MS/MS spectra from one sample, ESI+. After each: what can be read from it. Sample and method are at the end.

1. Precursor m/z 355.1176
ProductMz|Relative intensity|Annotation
79.055|315|C6H7+
81.034|511|C5H5O+
91.055|317|C7H7+
97.065|315|C6H9O+
163.039|365|C9H7O3+ (C11H12O3 lost)
175.075|564|C11H11O2+ (C9H8O4 lost)
201.055|314|C12H9O3+ (C8H10O3 lost)
265.086|581|C17H13O3+ (C3H6O3 lost)
267.138|555|C18H19O2+ (C2O4 lost)
295.096|320|
323.091|420|
325.107|837|C19H17O5+ (CH2O lost)
327.123|324|C19H19O5+ (CO lost)
355.117|999|C20H19O6+ (precursor)
-> Composition C20H19O6+; not identified further. CE 27.5.

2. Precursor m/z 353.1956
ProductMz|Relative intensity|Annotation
69.034|164|C4H5O+
69.071|143|C5H9+
85.029|410|C4H5O2+
107.086|107|C8H11+
121.101|66|C9H13+
131.086|86|C10H11+
133.101|61|C10H13+
135.081|159|C9H11O+
149.096|81|C10H13O+
164.071|357|
173.133|157|C13H17+ (C6H12O6 lost)
191.143|999|C13H19O+ (C6H10O5 lost)
294.097|376|
353.199|116|C19H29O6+ (precursor)
-> Composition C19H29O6+; not identified further. CE 27.5.

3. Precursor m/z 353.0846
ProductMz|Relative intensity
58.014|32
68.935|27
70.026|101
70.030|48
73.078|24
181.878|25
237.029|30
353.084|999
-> Unknown. CE 27.5.

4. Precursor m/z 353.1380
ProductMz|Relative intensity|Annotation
107.050|267|C7H7O+
167.070|687|C9H11O3+ (C12H10O2 lost)
191.070|579|C11H11O3+ (C10H10O2 lost)
199.075|224|C13H11O2+ (C8H10O3 lost)
218.073|183|C16H10O+•
233.096|202|C17H13O+ (C4H8O4 lost)
261.091|314|C18H13O2+ (C3H8O3 lost)
278.094|147|C18H14O3+•
289.086|400|C19H13O3+ (C2H8O2 lost)
289.122|218|
293.117|262|
321.112|675|C20H17O4+ (CH4O lost)
335.127|176|
353.138|999|C21H21O5+ (precursor)
-> Composition C21H21O5+; not identified further. CE 27.5.

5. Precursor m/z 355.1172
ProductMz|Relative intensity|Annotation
95.050|235|C6H7O+
139.039|234|C7H7O3+
153.055|475|C8H9O3+
161.060|403|C10H9O2+ (C10H10O4 lost)
163.039|271|C9H7O3+ (C11H12O3 lost)
185.060|817|C12H9O2+ (C8H10O4 lost)
191.086|220|C15H11+ (C5H8O6 lost)
219.081|302|C16H11O+ (C4H8O5 lost)
237.091|379|C16H13O2+ (C4H6O4 lost)
265.086|251|C17H13O3+ (C3H6O3 lost)
293.081|598|C18H13O4+ (C2H6O2 lost)
297.112|555|
325.107|999|C19H17O5+ (CH2O lost)
355.117|275|C20H19O6+ (precursor)
-> Composition C20H19O6+; not identified further. CE 27.5.

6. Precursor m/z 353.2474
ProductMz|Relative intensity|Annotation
81.071|313|C6H9+
95.050|475|C6H7O+
95.086|259|C7H11+
105.070|337|C8H9+
107.086|356|C8H11+
119.086|405|C9H11+
133.101|396|C10H13+
135.117|265|C10H15+
145.101|291|C11H13+
157.101|356|C12H13+ (C12H20O2 lost)
161.096|509|C11H13O+ (C13H20O lost)
295.205|254|
335.237|292|C24H31O+ (H2O lost)
353.248|999|C24H33O2+ (precursor)
-> Composition C24H33O2+; not identified further. CE 27.5.

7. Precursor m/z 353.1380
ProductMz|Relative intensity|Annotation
107.050|267|C7H7O+
167.070|687|C9H11O3+ (C12H10O2 lost)
191.070|579|C11H11O3+ (C10H10O2 lost)
199.075|224|C13H11O2+ (C8H10O3 lost)
218.073|183|C16H10O+•
233.096|202|C17H13O+ (C4H8O4 lost)
261.091|314|C18H13O2+ (C3H8O3 lost)
278.094|147|C18H14O3+•
289.086|400|C19H13O3+ (C2H8O2 lost)
289.122|218|
293.117|262|
321.112|675|C20H17O4+ (CH4O lost)
335.127|176|
353.138|999|C21H21O5+ (precursor)
-> Composition C21H21O5+; not identified further. CE 27.5.

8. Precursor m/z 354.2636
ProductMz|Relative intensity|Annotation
55.055|90|C4H7+
67.055|100|C5H7+
79.055|64|C6H7+
81.071|107|C6H9+
93.070|62|C7H9+
95.086|58|C7H11+
100.113|999|C6H14N+
107.086|43|C8H11+
142.123|239|C8H16NO+
276.232|49|
277.215|99|
294.242|199|C18H32NO2+ (C2H4O2 lost)
336.253|110|C20H34NO3+ (H2O lost)
354.264|190|C20H36NO4+ (precursor)
-> Composition C20H36NO4+; not identified further. CE 27.5.

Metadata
Study organism: Lonicera japonica
Instrument: Q Exactive
Data set: Reference metabolome of Lonicera japonica, several tissues, redundant spectra removed
